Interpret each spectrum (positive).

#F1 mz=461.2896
(319.1904 100.0) = C19H27O4+
(301.1798 21.9) = C19H25O3+
(443.2787 11.1) = C27H39O5+
(461.2889 10.9) = precursor
(425.2687 10.0) = C27H37O4+
(71.0498 8.4) = C4H7O+
(113.0600 8.3) = C6H9O2+
(283.1698 8.2) = C19H23O2+
(331.2272 7.8) = C21H31O3+
(123.0806 7.7) = C8H11O+
(95.0861 5.0) = C7H11+
(81.0704 4.7) = C6H9+
(313.2166 4.1) = C21H29O2+
(265.1590 3.9)
(407.2584 3.8)
(135.1167 3.6)
(173.1328 3.5)
(237.1641 3.1)
(107.0858 3.0)
(213.1643 2.9)
(371.2229 2.9)
(179.1068 2.8)
ID: The ion is C27H41O6+. Confidence 1.00. It comes off at 369 s.

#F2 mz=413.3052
(271.2056 100.0) = C19H27O+
(413.3049 64.3) = precursor
(253.1950 49.5) = C19H25+
(113.0600 10.9) = C6H9O2+
(157.1013 10.2) = C12H13+
(121.1014 7.8) = C9H13+
(147.1169 6.7) = C11H15+
(159.1168 6.5) = C12H15+
(107.0859 5.3) = C8H11+
(95.0496 5.1) = C6H7O+
(109.1015 5.0) = C8H13+
(175.1119 4.0) = C12H15O+
(145.1013 3.5)
(171.1168 3.0)
(133.1014 3.0)
(197.1328 2.7)
(85.0653 2.3)
(151.1118 2.0)
ID: The ion is C27H41O3+. Class: Steroids and steroid derivatives. Confidence 0.99. It comes off at 371 s.

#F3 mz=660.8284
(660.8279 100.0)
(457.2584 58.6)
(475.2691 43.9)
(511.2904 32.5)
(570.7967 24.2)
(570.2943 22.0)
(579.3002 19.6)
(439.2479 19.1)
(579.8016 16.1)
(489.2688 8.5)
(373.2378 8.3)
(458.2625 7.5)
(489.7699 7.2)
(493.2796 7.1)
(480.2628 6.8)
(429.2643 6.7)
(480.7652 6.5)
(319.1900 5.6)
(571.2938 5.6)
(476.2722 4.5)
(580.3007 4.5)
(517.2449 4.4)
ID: Unassigned. It comes off at 368 s.

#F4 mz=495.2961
(423.2527 100.0) = C27H35O4+
(441.2636 58.9) = C27H37O5+
(299.1643 33.2)
(317.1745 25.5) = C19H25O4+
(281.1536 25.2)
(459.2733 17.0) = C27H39O6+
(381.2427 14.4) = C25H33O3+
(113.0601 12.7) = C6H9O2+
(495.2946 12.4) = precursor
(237.1273 11.6) = C17H17O+
(405.2414 10.5)
(395.2583 9.6) = C26H35O3+
(147.1169 8.8) = C11H15+
(145.1012 8.5) = C11H13+
(311.2006 8.3)
(71.0498 8.3) = C4H7O+
(329.2105 7.8) = C21H29O3+
(263.1429 7.7) = C19H19O+
(335.1849 7.7) = C19H27O5+
(253.1581 7.0) = C18H21O+
(239.1431 6.6) = C17H19O+
(123.0805 6.1) = C8H11O+
ID: The ion is C27H43O8+. Confidence 0.98. It comes off at 355 s.

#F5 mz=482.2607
(199.1692 100.0) = C12H23O2+
(181.1586 41.1) = C12H21O+
(163.1476 21.6) = C12H19+
(105.0187 11.3) = C3H5O4+
(127.0388 10.4) = C6H7O3+
(139.1481 9.3) = C10H19+
(85.0291 7.7) = C4H5O2+
(337.6699 5.7)
(83.0859 4.7) = C6H11+
(441.2600 4.2)
(337.7065 3.9)
(97.0290 3.8)
(109.0288 3.8)
(456.3759 3.1)
(107.0861 3.0)
(145.0492 3.0)
(273.9518 2.8)
(113.8598 2.6)
(121.1020 2.4)
ID: C21H40NO11+; most likely C21H36O11 as [M+NH4]+. No structure assigned. Confidence 0.94. It comes off at 354 s.

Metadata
Species: Rohdea japonica
Instrument: Orbitrap Fusion
Sample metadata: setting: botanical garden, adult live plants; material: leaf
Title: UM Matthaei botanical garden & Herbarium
